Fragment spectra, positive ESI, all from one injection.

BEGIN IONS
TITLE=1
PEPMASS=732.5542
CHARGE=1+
81.070 234 C6H9+
83.086 54 C6H11+
85.101 62 C6H13+
93.070 55 C7H9+
95.086 223 C7H11+
109.101 100 C8H13+
169.026 75 C4H10O5P+
184.073 229 C5H15NO4P+
575.498 168
603.534 999 C39H71O4+ (CH8NO4P lost)
END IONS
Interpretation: The ion is C40H79NO8P+. Estimated probability 0.98. Observed at 7.7 min.

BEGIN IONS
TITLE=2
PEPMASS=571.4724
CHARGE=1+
79.055 272 C6H7+
81.070 398 C6H9+
83.086 417 C6H11+
93.070 436 C7H9+
95.086 347 C7H11+
97.101 387 C7H13+
107.086 235 C8H11+
111.117 196 C8H15+
121.101 220 C9H13+
571.473 999 precursor
END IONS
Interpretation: The ion is C37H63O4+. Likely class: Glycerolipids. Estimated probability 0.99. Observed at 5.4 min.

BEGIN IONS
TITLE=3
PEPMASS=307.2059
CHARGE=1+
95.049 485 C6H7O+
105.070 519 C8H9+
119.086 661 C9H11+ (C13H16O lost)
133.101 999 C10H13+ (C12H14O lost)
143.086 570 C11H11+ (C11H16O lost)
157.102 549 C12H13+ (C10H14O lost)
182.109 504 C14H14+•
197.133 499 C15H17+ (C7H10O lost)
221.134 503 C17H17+ (C5H10O lost)
307.206 830 precursor
END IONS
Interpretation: Tentative composition C22H27O+. Estimated probability 0.81. Observed at 4.6 min.

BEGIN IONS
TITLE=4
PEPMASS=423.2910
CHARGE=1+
93.070 452
105.070 585 C8H9+
107.085 698 C8H11+
119.086 454 C9H11+
121.101 898 C9H13+
143.086 648 C11H11+
145.101 681 C11H13+
157.101 999 C12H13+
167.107 450 C10H15O2+
169.101 519 C13H13+
END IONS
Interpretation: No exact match. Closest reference: Drospirenone, CC12CCC(=O)C=C1C1CC1C1C2CCC2(C)C1C1CC1C21CCC(=O)O1 ([M+H]+ 367.2268), shifted by +56.0626 (+C4H8). That gives C28H38O3 ([M+H]+). The formula is firmer than the structure. Observed at 5.2 min.

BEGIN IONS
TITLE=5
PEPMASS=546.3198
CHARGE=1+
81.070 45 C6H9+
133.101 119 C10H13+
147.117 89 C11H15+
175.148 133 C13H19+
179.143 173 C12H19O+
289.216 83 C19H29O2+
331.265 189
349.275 161 C22H37O3+ (C5H12NO5P lost)
387.289 78 C25H39O3+ (C2H10NO5P lost)
405.300 999 C25H41O4+ (C2H8NO4P lost)
END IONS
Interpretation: Likely formula C27H48NO8P ([M+H]+, ion C27H49NO8P+). Estimated probability 0.93. Observed at 4.6 min.
Possible structures for C27H48NO8P [M+H]+ (probability): CCCCCc1oc(C=CCCCCCCCCC(=O)OC(CO)COP(=O)(O)OCCN)c(C)c1C (in silico), p=0.07; none of these, p=0.93

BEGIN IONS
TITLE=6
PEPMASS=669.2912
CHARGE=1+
235.929 54
267.150 68 C17H19N2O+
465.080 56
549.248 114
577.239 110
582.280 233
605.240 112 C35H33N4O6+ (C2H8O2 lost)
609.268 445
637.267 710 C36H37N4O7+ (CH4O lost)
669.292 999 precursor
END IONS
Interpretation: Likely formula C37H40N4O8 ([M+H]+, ion C37H41N4O8+). Likely class: Tetrapyrroles and derivatives. Estimated probability 0.97. Observed at 5.8 min.
Possible structures for C37H40N4O8 [M+H]+ (probability): CCC1=C(C)C2=Cc3[nH]c(c(C)c3C(C)=O)C=C3N=C(C(=C(O)C(=O)OC)C4=NC(=CC1=N2)C(C)=C4C(=O)OC)C(CCC(=O)OC)C3C, p=0.30; none of these, p=0.70

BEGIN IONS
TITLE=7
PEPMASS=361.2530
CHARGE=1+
93.070 519 C7H9+
95.049 488 C6H7O+
105.070 663 C8H9+
119.086 867 C9H11+
131.086 489 C10H11+
133.101 999 C10H13+
143.086 323 C11H11+
145.101 888 C11H13+
157.101 497 C12H13+
173.133 455 C13H17+ (C13H16O lost)
END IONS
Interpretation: Formula only (level 4): ion C26H33O+; adduct uncertain. Observed at 5.4 min.

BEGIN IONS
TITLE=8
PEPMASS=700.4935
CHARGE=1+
79.055 94 C6H7+
81.070 145 C6H9+
93.070 110 C7H9+
95.085 162 C7H11+
97.101 103 C7H13+
107.085 115 C8H11+
109.101 131 C8H13+
121.101 139 C9H13+
135.117 142 C10H15+
571.472 999 C37H63O4+ (CH8NO4P lost)
END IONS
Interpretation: Likely formula C38H67O8P ([M+NH4]+, ion C38H71NO8P+). Estimated probability 0.91. Observed at 5.6 min.
Possible structures for C38H67O8P [M+NH4]+ (probability): CCC=CCC=CCC=CCCCCCCCC(=O)OC(COC(=O)CCCCCCCC=CCCCCCC)COP(=O)(O)OC, p=0.28; CCC=CCC=CCC=CCCCCCC(=O)OC(COC(=O)CCCCCCCC=CCCCCCCCC)COP(=O)(O)OC, p=0.22; CCC=CCC=CCC=CCCCCCCCCCC(=O)OC(COC(=O)CCCCCCCC=CCCCC)COP(=O)(O)OC, p=0.06; none of these, p=0.44

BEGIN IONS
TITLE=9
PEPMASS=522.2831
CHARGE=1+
81.070 106 C6H9+
83.086 53 C6H11+
95.086 125 C7H11+
97.101 32
109.102 60 C8H13+
337.274 999 C21H37O3+ (C3H8NO6P lost)
END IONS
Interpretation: The ion is C24H45NO9P+. Estimated probability 1.00. Observed at 4.9 min.

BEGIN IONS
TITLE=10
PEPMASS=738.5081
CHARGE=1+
81.070 187 C6H9+
93.070 145 C7H9+
95.086 219 C7H11+
109.101 58 C8H13+
121.101 52 C9H13+
304.263 772 C20H34NO+
306.279 999 C20H36NO+
335.257 245 C21H35O3+
337.274 326 C21H37O3+
597.488 240 C39H65O4+ (C2H8NO4P lost)
END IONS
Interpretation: Likely formula C41H72NO8P ([M+H]+, ion C41H73NO8P+). Estimated probability 0.98. Observed at 5.2 min.
Possible structures for C41H72NO8P [M+H]+ (probability): CCC=CCC=CCC=CCCCCCCCC(=O)OCC(O)COP(=O)(O)OCCNC(=O)CCCCCCCC=CCC=CCCCCC, p=0.30; none of these, p=0.70

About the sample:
Species: Cucumis melo
Instrument: Q Exactive
Study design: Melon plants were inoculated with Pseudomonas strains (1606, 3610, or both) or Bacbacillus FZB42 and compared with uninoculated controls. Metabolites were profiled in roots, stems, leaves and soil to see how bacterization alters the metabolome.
Material: leaf 2
Treatment: uninoculated control
Data set: bacterized plants
